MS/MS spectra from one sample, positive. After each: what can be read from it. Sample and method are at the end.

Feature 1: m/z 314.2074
[70.065,23] <C4H8N+>; [72.081,17] <C4H10N+>; [86.096,15] <C5H12N+>; [110.071,39] <C5H8N3+>; [116.071,14] <C5H10NO2+>
[156.077,14] <C6H10N3O2+>; [215.139,14] <C10H19N2O3+ loss of C5H9NO>; [240.101,8]; [268.202,27] <C14H26N3O2+ loss of CH2O2>; [314.207,100] <C15H28N3O4+ precursor>
What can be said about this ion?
Ion C15H28N3O4+, likely [M+H]+ of C15H27N3O4; structure open. (p = 0.92). RT 67 s.
Chance of each structure for C15H27N3O4 [M+H]+: Val-Val-Pro, CC(C)C(N)C(=O)NC(C(=O)N1CCCC1C(=O)O)C(C)C, p=0.16; not listed, p=0.84

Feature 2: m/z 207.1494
[72.081,41] <C4H10N+>; [84.960,13]; [91.054,12] <C7H7+>; [120.081,15] <C8H10N+ loss of C4H9NO>; [143.997,5]
[149.108,9] <C9H13N2+ loss of C3H6O>; [184.970,6]; [190.123,100] <C12H16NO+ loss of NH3>; [191.126,11]; [207.149,36] <C12H19N2O+ precursor>
Identity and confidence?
Ion C12H19N2O+, likely [M+H]+ of C12H18N2O; structure open. Class: Benzene and substituted derivatives. (p = 0.96). RT 71 s.
Chance of each structure for C12H18N2O [M+H]+: N-(4-aminobutyl)-2-phenylacetamide, NCCCCNC(=O)Cc1ccccc1 (in silico), p=0.22; not listed, p=0.78

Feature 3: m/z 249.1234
[144.081,37] <C10H10N+>; [158.096,63] <C11H12N+ loss of C2H5NO3>; [168.081,27] <C12H10N+ loss of CH7NO3>; [172.076,44] <C11H10NO+ loss of C2H7NO2>; [188.071,15] <C11H10NO2+ loss of C2H7NO>
[214.086,49] <C13H12NO2+ loss of H2O + NH3>; [231.113,38] <C13H15N2O2+ loss of H2O>; [232.097,100] <C13H14NO3+ loss of NH3>; [233.101,14]; [249.124,12] <C13H17N2O3+ precursor>
What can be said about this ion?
Ion C13H17N2O3+, likely [M+H]+ of C13H16N2O3; structure open. (p = 0.79). RT 80 s.
Chance of each structure for C13H16N2O3 [M+H]+: 2-amino-3-[2-(2-hydroxyethyl)-1H-indol-3-yl]propanoic acid, NC(Cc1c(CCO)[nH]c2ccccc12)C(=O)O, p=0.19; NC(CC12OCCC1Nc1ccccc12)C(=O)O, p=0.03; NC(CC12CCOC1Nc1ccccc12)C(=O)O, p=0.03; not listed, p=0.75

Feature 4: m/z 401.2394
[70.065,44] <C4H8N+>; [86.096,5] <C5H12N+>; [101.071,4] <C4H9N2O+>; [187.108,100] <C8H15N2O3+>; [187.144,15] <C9H19N2O2+>
[188.111,8]
Identity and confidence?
Ion C18H33N4O6+, likely [M+H]+ of C18H32N4O6; structure open. Class: Polypeptides. (p = 1.00). RT 84 s.
Chance of each structure for C18H32N4O6 [M+H]+: CCC(C)C(NC(=O)C(N)C(C)O)C(=O)N1CCCC1C(=O)NC(C)C(=O)O (in silico), p=0.08; CC(C)CC(NC(=O)C(N)C(C)O)C(=O)N1CCCC1C(=O)NC(C)C(=O)O (in silico), p=0.06; not listed, p=0.86

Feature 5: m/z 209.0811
[84.960,23]; [87.044,12] <C4H7O2+>; [96.044,49]; [123.044,15] <C7H7O2+ loss of C4H6O2>; [149.060,100] <C9H9O2+ loss of C2H4O2>
[150.063,7]; [151.039,11] <C8H7O3+ loss of C3H6O>; [162.055,12]; [163.075,21] <C10H11O2+ loss of CH2O2>; [191.071,13] <C11H11O3+ loss of H2O>
What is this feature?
Composition C11H13O4+; not identified further. (p = 0.95). RT 84 s.

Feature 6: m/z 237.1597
[87.044,9] <C4H7O2+>; [89.060,17]; [90.977,25]; [120.081,66] <C8H10N+>; [121.084,9]
[151.123,9] <C9H15N2+ loss of C4H6O2>; [183.912,6]; [213.923,24]; [214.923,5]; [237.160,100] <C13H21N2O2+ precursor>
What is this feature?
Composition C13H21N2O2+; not identified further. (p = 0.96). RT 89 s.

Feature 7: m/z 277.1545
[80.948,10]; [86.097,7] <C5H12N+>; [132.045,10] <C8H6NO+>; [140.107,8] <C8H14NO+>; [146.060,8] <C9H8NO+>
[190.087,32] <C11H12NO2+ loss of C4H9NO>; [213.923,9]; [218.081,100] <C12H12NO3+ loss of C3H9N>; [219.084,13]; [277.155,46] <C15H21N2O3+ precursor>
What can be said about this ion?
Best ion formula, uncertain: C15H21N2O3+. (p = 0.81). RT 93 s.
Chance of each structure for C15H21N2O3 [M]+: C[N+](C)(C)CCOC(=O)CC1C(=O)Nc2ccccc21 (in silico), p=0.13; not listed, p=0.87

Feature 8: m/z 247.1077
[130.065,10] <C9H8N+>; [144.081,10] <C10H10N+>; [156.081,100] <C11H10N+ loss of C2H5NO3>; [157.084,11]; [174.092,24] <C11H12NO+ loss of C2H3NO2>
[184.076,9] <C12H10NO+ loss of CH5NO2>; [188.071,14] <C11H10NO2+ loss of C2H5NO>; [229.097,12] <C13H13N2O2+ loss of H2O>; [230.081,27] <C13H12NO3+ loss of NH3>; [247.108,16] <C13H15N2O3+ precursor>
Annotation?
Ion C13H15N2O3+, likely [M+H]+ of C13H14N2O3; structure open. (p = 0.95). RT 109 s.
Chance of each structure for C13H14N2O3 [M+H]+: O=C(O)C1Cc2c([nH]c3ccccc23)C(CO)N1, p=0.43; 2-amino-5-(1H-indol-3-yl)-4-oxopentanoic acid, NC(CC(=O)Cc1c[nH]c2ccccc12)C(=O)O, p=0.04; not listed, p=0.53

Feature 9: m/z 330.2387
[70.065,6] <C4H8N+>; [86.097,15] <C5H12N+>; [101.071,6] <C4H9N2O+>; [116.071,12] <C5H10NO2+>; [142.123,100] <C8H16NO+>
[143.126,6]; [156.081,6] <C11H10N+>; [187.144,65] <C9H19N2O2+>; [215.139,17] <C10H19N2O3+>; [330.239,58] <C16H32N3O4+ precursor>
What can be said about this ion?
Composition C16H32N3O4+; not identified further. (p = 0.95). RT 111 s.

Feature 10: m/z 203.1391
[75.056,22] <C2H7N2O+>; [84.960,7]; [86.096,80] <C5H12N+>; [90.977,9]; [109.065,7] <C7H9O+ loss of C2H10N2O2>
[128.951,10]; [143.118,100] <C7H15N2O+ loss of C2H4O2>; [144.121,9]; [146.118,33] <C7H16NO2+ loss of C2H3NO>; [169.086,12]
Which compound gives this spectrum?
Ion C9H19N2O3+, likely [M+H]+ of C9H18N2O3; structure open. Class: Carboxylic acids and derivatives. (p = 0.99). RT 112 s.
Chance of each structure for C9H18N2O3 [M+H]+: methyl (2S,3S)-2-[(2-aminoacetyl)amino]-3-methylpentanoate, CCC(C)C(NC(=O)CN)C(=O)OC, p=0.31; methyl (2S)-2-[(2-aminoacetyl)amino]-4-methylpentanoate, COC(=O)C(CC(C)C)NC(=O)CN, p=0.06; not listed, p=0.63

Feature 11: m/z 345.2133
[70.065,22] <C4H8N+>; [72.081,46] <C4H10N+>; [86.096,91] <C5H12N+>; [116.071,31] <C5H10NO2+>; [141.102,22] <C7H13N2O+>
[186.124,100] <C8H16N3O2+>; [199.181,29] <C11H23N2O+>; [201.124,16] <C9H17N2O3+>; [214.119,19] <C9H16N3O3+>; [215.139,29] <C10H19N2O3+>
Identity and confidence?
Ion C15H29N4O5+, likely [M+H]+ of C15H28N4O5; structure open. (p = 0.97). RT 121 s.

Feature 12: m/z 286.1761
[70.065,13] <C4H8N+>; [72.081,7] <C4H10N+>; [86.096,33] <C5H12N+>; [105.070,4] <C8H9+>; [116.071,100] <C5H10NO2+>
[120.081,6] <C8H10N+>; [129.102,8] <C6H13N2O+>; [143.118,33] <C7H15N2O+>; [171.113,8] <C8H15N2O2+>; [208.884,5]
Best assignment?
Ion C13H24N3O4+, likely [M+H]+ of C13H23N3O4; structure open. Class: Carboxylic acids and derivatives. (p = 0.96). RT 124 s.
Chance of each structure for C13H23N3O4 [M+H]+: Ala-Val-Pro, CC(N)C(=O)NC(C(=O)N1CCCC1C(=O)O)C(C)C, p=0.51; Val-Ala-Pro, CC(NC(=O)C(N)C(C)C)C(=O)N1CCCC1C(=O)O, p=0.04; CC(C)CC(N)C(=O)NCC(=O)N1CCCC1C(=O)O, p=0.04; not listed, p=0.41

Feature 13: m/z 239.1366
[84.960,14]; [89.060,75] <C4H9O2+>; [133.086,36] <C6H13O3+>; [136.076,34] <C8H10NO+>; [137.079,13]
[144.081,11] <C10H10N+ loss of H10NNaO3>; [165.055,12]; [195.124,11]; [216.951,10]; [239.137,100] <C10H20N2NaO3+ precursor>
Which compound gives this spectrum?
Ion C10H20N2NaO3+, likely [M+Na]+ of C10H20N2O3; structure open. Class: Carboxylic acids and derivatives. Another ion of the same compound would help confirm this. (p = 0.92). RT 126 s.

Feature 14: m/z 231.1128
[130.065,16] <C9H8N+ indolylmethyl (quinolinium)>; [144.081,7] <C10H10N+ loss of C3H5NO2>; [146.060,12] <C9H8NO+ loss of C4H7NO>; [154.065,6] <C11H8N+ loss of C2H7NO2>; [158.096,100] <C11H12N+ loss of C2H3NO2>
[159.100,11]; [168.081,17] <C12H10N+ loss of CH5NO2>; [188.071,32] <C11H10NO2+ loss of C2H5N>; [214.086,28] <C13H12NO2+ loss of NH3>; [231.113,19] <C13H15N2O2+ precursor>
Identity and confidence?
C13H14N2O2, seen as [M+H]+. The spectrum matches Tetrahydroharman-3-carboxylic acid, CC1NC(C(=O)O)Cc2c1[nH]c1ccccc21 (MSI level 2). Class: Alkaloids and derivatives / Harmala alkaloids. RT 129 s.

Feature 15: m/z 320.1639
[70.065,13] <C4H8N+>; [86.096,78] <C5H12N+>; [104.053,18] <C4H10NS+>; [113.071,49] <C5H9N2O+>; [133.032,12] <C5H9O2S+>
[143.118,100] <C7H15N2O+>; [144.121,11]; [150.058,47] <C5H12NO2S+>; [161.074,25] <C6H13N2OS+>; [171.113,19] <C8H15N2O2+>
Best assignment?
Ion C13H26N3O4S+, likely [M+H]+ of C13H25N3O4S; structure open. (p = 0.98). RT 134 s.
Chance of each structure for C13H25N3O4S [M+H]+: Gly-Leu-Met, CSCCC(NC(=O)C(CC(C)C)NC(=O)CN)C(=O)O, p=0.21; Gly-Ile-Met, CCC(C)C(NC(=O)CN)C(=O)NC(CCSC)C(=O)O, p=0.04; not listed, p=0.75

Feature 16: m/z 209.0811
[84.960,24]; [87.044,12] <C4H7O2+>; [123.044,20] <C7H7O2+ loss of C4H6O2>; [149.060,100] <C9H9O2+ loss of C2H4O2>; [150.063,9]
[163.075,26] <C10H11O2+ loss of CH2O2>; [164.079,8]; [168.077,14]; [191.071,17] <C11H11O3+ loss of H2O>; [209.080,10] <C11H13O4+ precursor>
Best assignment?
Composition C11H13O4+; not identified further. (p = 1.00). RT 135 s.

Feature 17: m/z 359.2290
[70.065,6] <C4H8N+>; [72.081,100] <C4H10N+>; [86.096,16] <C5H12N+>; [102.055,14] <C4H8NO2+>; [132.102,11] <C6H14NO2+>
[143.118,24] <C7H15N2O+>; [197.129,14] <C10H17N2O2+>; [201.124,53] <C9H17N2O3+>; [229.118,39] <C10H17N2O4+>; [243.134,17] <C11H19N2O4+>
Identity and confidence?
Ion C16H31N4O5+, likely [M+H]+ of C16H30N4O5; structure open. (p = 0.94). RT 138 s.

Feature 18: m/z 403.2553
[70.065,12] <C4H8N+>; [72.081,26] <C4H10N+>; [84.081,7] <C5H10N+>; [86.096,100] <C5H12N+>; [145.097,11] <C6H13N2O2+>
[155.082,11] <C7H11N2O2+>; [187.144,8] <C9H19N2O2+>; [215.139,8] <C10H19N2O3+>; [231.170,24] <C11H23N2O3+>; [268.165,17] <C13H22N3O3+>
Identity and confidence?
Ion C18H35N4O6+, likely [M+H]+ of C18H34N4O6; structure open. (p = 0.96). RT 138 s.

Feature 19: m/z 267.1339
[84.081,21] <C5H10N+>; [86.096,25] <C5H12N+>; [120.081,84] <C8H10N+>; [148.112,47] <C10H14N+>; [154.084,35]
[180.102,100] <C10H14NO2+ loss of C3H5NO2>; [192.102,18] <C11H14NO2+ loss of C2H5NO2>; [204.138,67]; [207.113,32] <C11H15N2O2+ loss of C2H4O2>; [267.133,26] <C13H19N2O4+ precursor>
Identity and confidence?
Composition C13H19N2O4+; not identified further. Class: Carboxylic acids and derivatives. (p = 0.97). RT 138 s.

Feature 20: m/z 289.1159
[70.065,100] <C4H8N+>; [72.081,4]; [90.977,5]; [112.087,52]; [130.065,4]
[191.118,4]
What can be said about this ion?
Composition C13H18N2NaO4+; not identified further. Class: Carboxylic acids and derivatives. Another ion of the same compound would help confirm this. (p = 0.95). RT 139 s.

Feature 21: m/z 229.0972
[130.065,13] <C9H8N+ loss of C4H5NO2>; [144.081,5] <C10H10N+ loss of C3H3NO2>; [146.060,10] <C9H8NO+ loss of C4H5NO>; [158.096,73] <C11H12N+ loss of C2HNO2>; [168.081,13] <C12H10N+ loss of CH3NO2>
[183.092,69] <C12H11N2+ loss of CH2O2>; [184.095,9]; [188.071,26] <C11H10NO2+ loss of C2H3N>; [214.086,24]; [229.097,100] <C13H13N2O2+ precursor>
Which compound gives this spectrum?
Composition C13H13N2O2+; not identified further. (p = 1.00). RT 140 s.

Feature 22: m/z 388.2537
[86.096,81]; [89.060,100] <C4H9O2+>; [132.102,22]; [133.086,62] <C6H13O3+>; [143.118,13]
[173.128,21]; [177.112,15] <C8H17O4+>; [189.124,15]; [201.124,16]; [371.227,18] <C16H35O9+ loss of NH3>
Best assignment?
Composition C16H38NO9+; not identified further. Class: Organooxygen compounds. (p = 0.99). RT 144 s.

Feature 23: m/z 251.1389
[104.034,12] <C3H6NO3+>; [107.049,18] <C7H7O+>; [120.081,95] <C8H10N+>; [121.084,7]; [131.049,7] <C9H7O+>
[180.102,100] <C10H14NO2+ loss of C3H5NO>; [181.105,10]; [191.118,7] <C11H15N2O+ loss of C2H4O2>; [192.066,9] <C10H10NO3+ loss of C3H9N>; [251.140,5] <C13H19N2O3+ precursor>
Which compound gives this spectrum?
Ion C13H19N2O3+, likely [M+H]+ of C13H18N2O3; structure open. Class: Carboxylic acids and derivatives. (p = 0.97). RT 144 s.
Chance of each structure for C13H18N2O3 [M+H]+: COC(=O)C(Cc1ccccc1)NC(=O)C(C)N, p=0.18; not listed, p=0.82

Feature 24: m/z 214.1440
[86.096,8] <C5H12N+>; [97.065,7] <C6H9O+>; [124.076,66] <C7H10NO+ loss of C4H10O2>; [138.092,43] <C8H12NO+ loss of C3H8O2>; [139.076,6] <C8H11O2+ loss of C3H9NO>
[150.128,24] <C10H16N+ loss of CH2O2 + H2O>; [152.107,7] <C9H14NO+ loss of C2H6O2>; [178.123,32] <C11H16NO+ loss of 2 H2O>; [196.134,13] <C11H18NO2+ loss of H2O>; [214.144,100] <C11H20NO3+ precursor>
What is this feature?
Composition C11H20NO3+; not identified further. (p = 1.00). RT 144 s.

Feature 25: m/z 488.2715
[70.065,36] <C4H8N+>; [72.081,51] <C4H10N+>; [84.044,49] <C4H6NO+>; [86.096,72] <C5H12N+>; [101.071,100] <C4H9N2O+>
[183.113,57] <C9H15N2O2+>; [197.129,33] <C10H17N2O2+>; [201.123,40] <C9H17N2O3+>; [242.150,95] <C11H20N3O3+>; [243.134,61] <C11H19N2O4+>
Annotation?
Ion C21H38N5O8+, likely [M+H]+ of C21H37N5O8; structure open. (p = 0.99). RT 147 s.

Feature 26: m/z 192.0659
[59.050,7]; [105.963,7]; [107.960,13]; [110.009,10]; [128.019,26]
[133.065,7] <C9H9O+ loss of CHNO2>; [146.060,100] <C9H8NO+ loss of CH2O2>; [147.064,7]; [151.950,6]; [174.055,8] <C10H8NO2+ loss of H2O>
Best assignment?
Ion C10H10NO3+, likely [M+H]+ of C10H9NO3; structure open. Class: Indoles and derivatives. (p = 0.94). RT 149 s.
Chance of each structure for C10H9NO3 [M+H]+: 5-hydroxyindole-3-acetic acid, O=C(O)Cc1c[nH]c2ccc(O)cc12, p=0.21; (2-oxo-2,3-dihydro-1H-indol-3-yl)acetic acid, O=C(O)CC1C(O)=Nc2ccccc21, p=0.09; not listed, p=0.70

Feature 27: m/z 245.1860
[69.070,5] <C5H9+>; [72.081,12] <C4H10N+>; [86.096,100] <C5H12N+>; [87.100,6]; [132.102,29] <C6H14NO2+>
[245.186,6] <C12H25N2O3+ precursor>
What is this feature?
H-Leu-Ile-OH, C12H24N2O3, [M+H]+, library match (level 2). SMILES CCC(C)C(NC(=O)C(N)CC(C)C)C(=O)O Isomers are not excluded. Belongs to Carboxylic acids and derivatives. RT 150 s.

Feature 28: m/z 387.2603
[70.065,24] <C4H8N+>; [72.081,45] <C4H10N+>; [84.081,32] <C5H10N+>; [86.096,100] <C5H12N+>; [89.060,13]
[118.086,11] <C5H12NO2+>; [129.102,51] <C6H13N2O+>; [133.086,8]; [157.134,9] <C8H17N2O+>; [231.170,9] <C11H23N2O3+>
Annotation?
Ion C18H35N4O5+, likely [M+H]+ of C18H34N4O5; structure open. (p = 0.96). RT 150 s.

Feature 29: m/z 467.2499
[86.096,100] <C5H12N+>; [87.100,5]; [120.081,28] <C8H10N+>; [176.107,18] <C11H14NO+>; [187.144,11] <C9H19N2O2+>
[219.134,21] <C9H19N2O4+>; [221.128,15] <C12H17N2O2+>; [231.113,18] <C13H15N2O2+>; [249.123,13] <C13H17N2O3+>; [344.197,8] <C19H26N3O3+>
What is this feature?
Ion C22H35N4O7+, likely [M+H]+ of C22H34N4O7; structure open. Class: Polypeptides. (p = 1.00). RT 151 s.
Chance of each structure for C22H34N4O7 [M+H]+: CCC(C)C(NC(=O)C(NC(=O)C(N)Cc1ccccc1)C(C)O)C(=O)NC(CO)C(=O)O (in silico), p=0.15; not listed, p=0.85

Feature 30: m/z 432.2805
[70.065,15]; [72.081,9]; [84.081,9]; [86.096,42]; [89.060,100] <C4H9O2+>
[91.891,5]; [129.102,6]; [133.086,57] <C6H13O3+>; [141.102,5]; [177.112,14] <C8H17O4+>
Which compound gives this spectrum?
Composition C18H42NO10+; not identified further. Class: Organooxygen compounds. (p = 1.00). RT 151 s.

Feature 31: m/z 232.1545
[62.060,21] <C2H8NO+>; [72.081,18] <C4H10N+>; [86.096,16] <C5H12N+>; [124.112,6] <C8H14N+>; [125.096,6] <C8H13O+>
[170.118,6] <C9H16NO2+ loss of C2H6O2>; [196.134,67] <C11H18NO2+ loss of 2 H2O>; [197.137,8]; [214.144,100] <C11H20NO3+ loss of H2O>; [215.147,13]
What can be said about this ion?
Composition C11H22NO4+; not identified further. (p = 0.99). RT 152 s.

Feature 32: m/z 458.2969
[70.065,29] <C4H8N+>; [72.081,36] <C4H10N+>; [84.081,16] <C5H10N+>; [86.096,100] <C5H12N+>; [120.081,27] <C8H10N+>
[129.102,16] <C6H13N2O+>; [136.076,14] <C8H10NO+>; [206.118,35] <C12H16NO2+>; [215.139,12] <C10H19N2O3+>; [242.150,17] <C11H20N3O3+>
What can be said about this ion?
Ion C21H40N5O6+, likely [M+H]+ of C21H39N5O6; structure open. (p = 0.94). RT 152 s.
Chance of each structure for C21H39N5O6 [M+H]+: CCC(C)C(N)C(=O)NC(CCC(N)=O)C(=O)NC(C(=O)NC(C(=O)O)C(C)C)C(C)C (in silico), p=0.06; CC(C)CC(N)C(=O)NC(CCC(N)=O)C(=O)NC(C(=O)NC(C(=O)O)C(C)C)C(C)C (in silico), p=0.04; not listed, p=0.90

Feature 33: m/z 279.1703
[86.096,13] <C5H12N+>; [120.081,100] <C8H10N+>; [121.084,8]; [132.102,4] <C6H14NO2+>; [279.170,5] <C15H23N2O3+ precursor>
Which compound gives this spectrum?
[M+H]+, C15H22N2O3, CC(C)CC(NC(=O)C(N)Cc1ccccc1)C(=O)O, H-Phe-Leu-OH [level 2] Alternative with the same formula: Phenylalanylisoleucine (CCC(C)C(NC(=O)C(N)Cc1ccccc1)C(=O)O). Class: Organic acids and derivatives > Carboxylic acids and derivatives. RT 156 s.

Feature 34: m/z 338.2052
[70.065,3] <C4H8N+>; [84.081,6] <C5H10N+>; [86.096,7] <C5H12N+>; [91.892,3]; [120.081,4] <C8H10N+>
[154.084,13] <C6H13NNaO2+>; [196.097,6] <C10H14NO3+>; [225.121,48] <C9H18N2NaO3+>; [226.124,5]; [338.205,100] <C15H29N3NaO4+ precursor>
What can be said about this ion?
Ion C15H29N3NaO4+, likely [M+Na]+ of C15H29N3O4; structure open. (p = 0.92). RT 157 s.

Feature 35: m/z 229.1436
[69.070,14] <C5H9+>; [105.070,13] <C8H9+>; [133.101,100] <C10H13+ loss of C2H8O4>; [147.117,28] <C11H15+ loss of CH6O4>; [151.112,85] <C10H15O+ loss of C2H6O3>
[155.070,28] <C8H11O3+ loss of C4H10O>; [168.110,13]; [175.112,15] <C12H15O+ loss of 3 H2O>; [193.123,53] <C12H17O2+ loss of 2 H2O>; [211.133,45] <C12H19O3+ loss of H2O>
What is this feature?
Ion C12H21O4+, likely [M+H]+ of C12H20O4; structure open. (p = 0.92). RT 159 s.
Chance of each structure for C12H20O4 [M+H]+: 11-hydroxy-9,10-dihydrojasmonic acid, CC(O)CCCC1C(=O)CCC1CC(=O)O, p=0.09; 12-hydroxy-9,10-dihydrojasmonic acid, O=C(O)CC1CCC(=O)C1CCCCCO, p=0.06; CCC(O)CCC1C(=O)CCC1CC(=O)O (in silico), p=0.03; not listed, p=0.82

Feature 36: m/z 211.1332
[93.070,14] <C7H9+>; [105.070,16] <C8H9+>; [124.076,27]; [133.101,100] <C10H13+ loss of C2H6O3>; [147.117,36] <C11H15+ loss of CH2O2 + H2O>
[151.112,72] <C10H15O+ loss of C2H4O2>; [155.070,22] <C8H11O3+ loss of C4H8>; [175.112,16] <C12H15O+ loss of 2 H2O>; [193.122,28] <C12H17O2+ loss of H2O>; [211.132,22] <C12H19O3+ precursor>
What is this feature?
Level 3: C12H18O3 | [M+H]+ | Jasmonic acid or isomer | CCC=CCC1C(=O)CCC1CC(=O)O. Compound class: Lipids and lipid-like molecules / Fatty Acyls. May be an in-source fragment of scan 35. RT 159 s.

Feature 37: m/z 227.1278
[105.070,13] <C8H9+>; [107.086,24] <C8H11+>; [131.086,24] <C10H11+ loss of C2H8O4>; [145.101,25] <C11H13+ loss of CH6O4>; [149.096,100] <C10H13O+ loss of C2H6O3>
[150.100,12]; [163.112,13] <C11H15O+ loss of CH2O2 + H2O>; [167.107,89] <C10H15O2+ loss of C2H4O2>; [191.107,19] <C12H15O2+ loss of 2 H2O>; [209.117,13] <C12H17O3+ loss of H2O>
Best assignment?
Ion C12H19O4+, likely [M+H]+ of C12H18O4; structure open. (p = 0.81). RT 159 s.

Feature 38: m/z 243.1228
[119.086,66] <C9H11+>; [133.101,17] <C10H13+>; [137.096,21] <C9H13O+>; [161.096,33] <C11H13O+ loss of CH6O4>; [165.091,56] <C10H13O2+ loss of C2H6O3>
[179.107,100] <C11H15O2+ loss of CH2O2 + H2O>; [180.110,12]; [189.091,15] <C12H13O2+ loss of 3 H2O>; [207.102,18] <C12H15O3+ loss of 2 H2O>; [225.112,13] <C12H17O4+ loss of H2O>
Identity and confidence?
Ion C12H19O5+, likely [M+H]+ of C12H18O5; structure open. (p = 0.88). RT 160 s.

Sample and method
Sample origin: Homo sapiens
Acquired on: Q Exactive
Preparation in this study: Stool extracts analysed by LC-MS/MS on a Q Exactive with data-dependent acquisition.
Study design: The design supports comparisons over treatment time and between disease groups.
Material: feces
Clinical group: inflammatory bowel disease
Time: week 14
Study: Untargeted Metabolomics Samples UCSD
Tags: untargeted metabolomics, LCMS
